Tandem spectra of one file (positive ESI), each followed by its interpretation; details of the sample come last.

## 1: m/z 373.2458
strong (>30%): 86.0968 [C5H12N+] 143.1178 [C7H15N2O+] 203.1388 [C9H19N2O3+]
medium (5-30%): 69.0704 [C5H9+] 70.0657 [C4H8N+] 72.0813 [C4H10N+] 75.0558 [C2H7N2O+] 84.0448 [C4H6NO+] 84.0812 [C5H10N+] 87.1001 132.1019 [C6H14NO2+] 171.1126 [C8H15N2O2+] 215.1389 [C10H19N2O3+] 242.1494 [C11H20N3O3+] 243.1329
weak (<5%): 102.0553 [C4H8NO2+] 129.1021 [C6H13N2O+] 193.0971 [C10H13N2O2+]
-> C17H33N4O5+; most likely C17H32N4O5 as [M+H]+. No structure assigned. Estimated probability 0.96. Observed at 139 s.

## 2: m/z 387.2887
strong (>30%): 67.0548 [C5H7+] 79.0547 [C6H7+] 81.0703 [C6H9+] 91.0545 [C7H7+] 93.0702 [C7H9+] 95.0858 [C7H11+] 105.0701 [C8H9+] 107.0857 [C8H11+] 119.0855 [C9H11+] 131.0855 [C10H11+] 133.1011 [C10H13+] 135.1166 [C10H15+] 145.1009 [C11H13+] 147.1167 [C11H15+] 159.1167 [C12H15+] 161.1323 [C12H17+] 353.2466 [C24H33O2+ (CH6O lost)] 369.2779 [C25H37O2+ (H2O lost)]
-> Ion formula C25H39O3+; adduct and structure open. Estimated probability 1.00. Observed at 167 s.

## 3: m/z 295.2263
strong (>30%): 55.0549 [C4H7+] 67.0548 [C5H7+] 69.0704 [C5H9+] 71.0861 [C5H11+] 79.0547 [C6H7+] 81.0703 [C6H9+] 83.0860 [C6H11+] 93.0702 [C7H9+] 95.0858 [C7H11+] 97.1015 [C7H13+] 99.0807 [C6H11O+] 107.0857 [C8H11+] 109.1014 [C8H13+] 151.1116 [C10H15O+] 277.2155 [C18H29O2+ (H2O lost)] 279.2311
medium (5-30%): 91.0546 [C7H7+] 121.1013 [C9H13+]
-> FA 18:3;O, C18H30O3, [M+H]+ (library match). Class: fatty acid. Observed at 170 s.

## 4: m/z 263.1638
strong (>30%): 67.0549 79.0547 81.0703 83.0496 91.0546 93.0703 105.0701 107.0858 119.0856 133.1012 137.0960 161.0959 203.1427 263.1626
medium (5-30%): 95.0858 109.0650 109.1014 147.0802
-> Not annotated. Observed at 161 s.

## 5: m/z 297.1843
strong (>30%): 145.1010 [C11H13+] 297.1844 [C20H25O2+ (precursor)]
medium (5-30%): 55.0549 [C4H7+] 67.0548 [C5H7+] 69.0704 [C5H9+] 79.0547 [C6H7+] 81.0703 [C6H9+] 91.0546 [C7H7+] 93.0702 [C7H9+] 95.0858 [C7H11+] 105.0701 [C8H9+] 107.0857 [C8H11+] 109.1013 [C8H13+] 121.1012 [C9H13+] 131.0855 [C10H11+] 195.1166 [C15H15+] 236.1553 [C18H20+•] 251.1788 [C19H23+ (CH2O2 lost)]
-> Ion formula C20H25O2+; adduct and structure open. Estimated probability 1.00. Observed at 159 s.

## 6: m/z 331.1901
strong (>30%): 145.0647 [C10H9O+] 163.0751 [C10H11O2+] 331.1895 [C20H27O4+ (precursor)]
medium (5-30%): 67.0548 [C5H7+] 69.0705 [C5H9+] 79.0547 [C6H7+] 81.0703 [C6H9+] 91.0546 [C7H7+] 93.0702 [C7H9+] 95.0858 [C7H11+] 105.0701 [C8H9+] 107.0857 [C8H11+] 109.1013 [C8H13+] 121.0648 [C8H9O+] 121.1012 [C9H13+] 137.0457 313.1792 [C20H25O3+ (H2O lost)] 315.0493
-> Ion formula C20H27O4+; adduct and structure open. Estimated probability 0.99. Observed at 155 s.

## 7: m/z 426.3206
strong (>30%): 81.0703 [C6H9+] 95.0858 [C7H11+] 105.0701 [C8H9+] 107.0857 [C8H11+] 119.0856 [C9H11+] 355.2625 [C24H35O2+ (H9NO3 lost)] 373.2733 [C24H37O3+ (2 H2O + NH3 lost)]
medium (5-30%): 67.0548 [C5H7+] 91.0545 [C7H7+] 93.0702 [C7H9+] 109.1014 [C8H13+] 131.0855 [C10H11+] 133.1011 [C10H13+] 145.1010 [C11H13+] 147.1167 [C11H15+] 159.1167 [C12H15+] 184.0732 [C9H12O4+•] 356.2660
-> Ion formula C24H44NO5+; adduct and structure open. Likely class: Steroids and steroid derivatives. Estimated probability 1.00. Observed at 164 s.

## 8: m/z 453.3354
strong (>30%): 67.0548 [C5H7+] 81.0703 [C6H9+] 93.0702 [C7H9+] 95.0858 [C7H11+] 105.0701 [C8H9+] 107.0857 [C8H11+] 109.1013 [C8H13+] 119.0856 [C9H11+] 121.1011 [C9H13+] 133.1013 [C10H13+] 145.1010 [C11H13+] 147.1167 [C11H15+] 159.1167 [C12H15+] 173.1323 [C13H17+] 184.0731 187.1479 [C14H19+] 201.1635 [C15H21+] 453.3376 [C30H45O3+ (precursor)]
-> Formula only (level 4): ion C30H45O3+; adduct uncertain. Observed at 165 s.

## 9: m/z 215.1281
strong (>30%): 109.1013 [C8H13+] 127.1117 [C8H15O+ (C3H4O3 lost)]
medium (5-30%): 67.0548 [C5H7+] 69.0704 [C5H9+] 110.1046 155.1063 [C9H15O2+ (C2H4O2 lost)] 161.0959 [C11H13O+ (3 H2O lost)] 173.1171 [C9H17O3+ (C2H2O lost)] 197.1169 [C11H17O3+ (H2O lost)]
weak (<5%): 71.0497 [C4H7O+] 81.0703 95.0857 126.0912 128.1150 133.1011 [C10H13+ (CH6O4 lost)] 137.0958 179.1066 198.1107
-> Ion formula C11H19O4+; adduct and structure open. Estimated probability 1.00. Observed at 146 s.

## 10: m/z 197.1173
strong (>30%): 109.1014 [C8H13+ (C3H4O3 lost)]
medium (5-30%): 67.0548 [C5H7+] 69.0705 [C5H9+] 110.1047 127.1117 [C8H15O+ (C3H2O2 lost)]
weak (<5%): 55.0549 71.0497 79.0547 81.0340 81.0704 [C6H9+] 83.0860 91.0546 93.0702 95.0494 95.0858 107.0856 121.1013 128.1151
-> Ion formula C11H17O3+; adduct and structure open. Estimated probability 0.98. Observed at 156 s.

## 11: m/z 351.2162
strong (>30%): 55.0549 [C4H7+] 67.0548 [C5H7+] 69.0704 [C5H9+] 79.0547 [C6H7+] 81.0703 [C6H9+] 83.0496 [C5H7O+] 91.0545 [C7H7+] 93.0702 [C7H9+] 95.0495 [C6H7O+] 95.0858 [C7H11+] 105.0701 [C8H9+] 107.0857 [C8H11+] 109.0649 [C7H9O+] 109.1013 [C8H13+] 119.0857 [C9H11+] 271.0597 333.2049 [C20H29O4+ (H2O lost)] 351.2153 [C20H31O5+ (precursor)]
-> Ion formula C20H31O5+; adduct and structure open. Estimated probability 1.00. Observed at 151 s.

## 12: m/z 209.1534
strong (>30%): 67.0548 [C5H7+] 69.0705 [C5H9+] 79.0547 [C6H7+] 81.0703 [C6H9+] 91.0545 [C7H7+] 93.0702 [C7H9+] 95.0494 [C6H7O+] 95.0858 [C7H11+] 105.0701 [C8H9+] 107.0857 [C8H11+] 109.1013 [C8H13+] 117.0700 123.1169 [C9H15+ (C4H6O2 lost)] 131.0855 [C10H11+ (C3H10O2 lost)] 133.1012 [C10H13+ (C3H8O2 lost)] 165.1272 [C11H17O+ (C2H4O lost)] 209.1532 [C13H21O2+ (precursor)]
medium (5-30%): 55.0549 [C4H7+]
-> Formula only (level 4): ion C13H21O2+; adduct uncertain. Observed at 167 s.

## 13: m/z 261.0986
strong (>30%): 91.0546 [C7H7+]
medium (5-30%): 67.0549 79.0548 [C6H7+] 81.0704 92.0580 95.0858 107.0494 [C7H7O+] 118.0652 [C8H8N+] 148.0753 [C9H10NO+] 170.0815 261.0977 [C12H13N4O3+ (precursor)]
weak (<5%): 54.0344 [C3H4N+] 55.0550 69.0705 95.0496 [C6H7O+] 105.0701 147.0676 [C7H7N4+] 216.0686
-> Tentative: Benznidazole (C12H12N4O3, [M+H]+), O=C(Cn1ccnc1[N+](=O)[O-])NCc1ccccc1, or a close isomer. Observed at 148 s.

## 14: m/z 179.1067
strong (>30%): 95.0495 [C6H7O+ (C5H8O lost)] 179.1060 [C11H15O2+ (precursor)]
medium (5-30%): 67.0548 [C5H7+] 79.0547 [C6H7+] 81.0704 [C6H9+ (C5H6O2 lost)] 91.0546 [C7H7+ (C4H8O2 lost)] 93.0702 [C7H9+ (C4H6O2 lost)] 95.0858 [C7H11+ (C4H4O2 lost)] 96.0528 105.0701 [C8H9+ (C3H6O2 lost)] 107.0857 [C8H11+ (C3H4O2 lost)] 119.0857 [C9H11+ (C2H4O2 lost)] 121.0649 [C8H9O+ (C3H6O lost)] 121.1012 [C9H13+ (C2H2O2 lost)] 133.1011 [C10H13+ (CH2O2 lost)] 135.1168 [C10H15+ (CO2 lost)] 137.0960 [C9H13O+ (C2H2O lost)] 161.0958 [C11H13O+ (H2O lost)]
-> Ion formula C11H15O2+; adduct and structure open. Estimated probability 1.00. Observed at 157 s.

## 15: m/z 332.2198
strong (>30%): 70.0657 [C4H8N+] 72.0813 [C4H10N+] 74.0605 [C3H8NO+] 86.0968 [C5H12N+] 173.1283 [C8H17N2O2+] 201.1232 [C9H17N2O3+]
medium (5-30%): 55.0549 [C4H7+] 56.0502 [C3H6N+] 84.0448 [C4H6NO+] 84.0812 [C5H10N+] 85.0288 [C4H5O2+] 110.0715 [C5H8N3+] 120.0809 [C8H10N+] 128.1069 [C7H14NO+] 129.1020 [C6H13N2O+] 132.1018 [C6H14NO2+] 188.0703 233.1492 [C10H21N2O4+ (C5H9NO lost)]
-> C15H30N3O5+; most likely C15H29N3O5 as [M+H]+. No structure assigned. Likely class: Polypeptides. Estimated probability 0.99. Observed at 135 s.
Ranked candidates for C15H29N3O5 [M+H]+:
  0.13 Val-Thr-Leu, CC(C)CC(NC(=O)C(NC(=O)C(N)C(C)C)C(C)O)C(=O)O
  0.05 Val-Thr-Ile, CCC(C)C(NC(=O)C(NC(=O)C(N)C(C)C)C(C)O)C(=O)O
  0.82 not listed

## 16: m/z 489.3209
strong (>30%): 81.0703 [C6H9+] 93.0702 [C7H9+] 95.0858 [C7H11+] 105.0701 [C8H9+] 107.0857 [C8H11+] 109.1013 [C8H13+] 119.0856 [C9H11+] 121.1011 [C9H13+] 131.0855 [C10H11+] 133.1011 [C10H13+] 145.1010 [C11H13+] 147.1167 [C11H15+] 157.1010 [C12H13+] 159.1166 [C12H15+] 161.1323 [C12H17+] 173.1323 [C13H17+] 175.1478 [C13H19+] 185.1322 [C14H17+]
-> Level 4: C29H45O6+. Observed at 158 s.

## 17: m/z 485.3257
strong (>30%): 81.0704 [C6H9+] 93.0702 [C7H9+] 95.0858 [C7H11+] 105.0701 [C8H9+] 107.0857 [C8H11+] 109.1014 [C8H13+] 119.0856 [C9H11+] 121.1012 [C9H13+] 133.1011 [C10H13+] 145.1011 [C11H13+] 147.1167 [C11H15+] 159.1167 [C12H15+] 161.1322 [C12H17+] 173.1324 [C13H17+] 175.1480 [C13H19+] 187.1480 [C14H19+] 439.3198 [C29H43O3+ (CH2O2 lost)] 467.3156 [C30H43O4+ (H2O lost)]
-> Level 3: related to the [M+H-H2O]+ ion of Asiatic Acid, CC1CCC2(C(=O)O)CCC3(C)C(=CCC4C5(C)CC(O)C(O)C(C)(CO)C5CCC43C)C2C1C, with +O -H2 (+13.9793 Da). That gives C30H45O5+. Reads as CH2 oxidized to a carbonyl. Observed at 162 s.

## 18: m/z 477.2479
strong (>30%): 255.2103 [C19H27+] 301.2155 [C20H29O2+]
medium (5-30%): 81.0704 [C6H9+] 85.0288 [C4H5O2+] 93.0702 [C7H9+] 95.0858 [C7H11+] 105.0701 [C8H9+] 107.0858 [C8H11+] 109.1014 [C8H13+] 119.0856 [C9H11+] 121.1013 [C9H13+] 133.1012 [C10H13+] 147.1167 [C11H15+] 159.1166 [C12H15+] 171.1167 [C13H15+] 173.1323 [C13H17+] 199.1482 [C15H19+] 302.2186
-> Ion formula C26H37O8+; adduct and structure open. Estimated probability 0.96. Observed at 158 s.

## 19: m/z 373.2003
strong (>30%): 67.0548 [C5H7+] 79.0547 [C6H7+] 81.0704 [C6H9+] 91.0546 [C7H7+] 93.0702 [C7H9+] 105.0701 [C8H9+] 107.0493 [C7H7O+] 109.0649 [C7H9O+] 373.1990 [C20H30NaO5+ (precursor)]
medium (5-30%): 69.0705 [C5H9+] 95.0494 [C6H7O+] 95.0859 [C7H11+] 107.0856 [C8H11+] 117.0700 [C9H9+] 119.0856 [C9H11+] 129.0698 [C10H9+] 131.0856 [C10H11+] 355.1902 [C20H28NaO4+ (H2O lost)]
-> Ion formula C20H30NaO5+; adduct and structure open. Another ion of the same compound would help confirm this. Estimated probability 0.93. Observed at 152 s.

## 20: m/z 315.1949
strong (>30%): 147.0802 [C10H11O+] 315.1948 [C20H27O3+ (precursor)]
medium (5-30%): 67.0548 [C5H7+] 69.0704 [C5H9+] 81.0703 [C6H9+] 91.0545 [C7H7+] 93.0702 [C7H9+] 95.0858 [C7H11+] 105.0701 [C8H9+] 107.0857 [C8H11+] 109.1013 [C8H13+] 119.0492 [C8H7O+] 119.0855 [C9H11+] 131.0853 [C10H11+] 145.1009 [C11H13+] 148.0835 187.1115 [C13H15O+] 269.1894 [C19H25O+ (CH2O2 lost)]
-> Ion formula C20H27O3+; adduct and structure open. Estimated probability 1.00. Observed at 164 s.

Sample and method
Species: Mus musculus
Mass spectrometer: Q Exactive Plus
This injection: treatment: uninfected, no treatment; time: 17 days after infection; material: liver; health: healthy; strain: C3H/HeJ; method: C8 column, positive mode, Q Exactive Plus
Data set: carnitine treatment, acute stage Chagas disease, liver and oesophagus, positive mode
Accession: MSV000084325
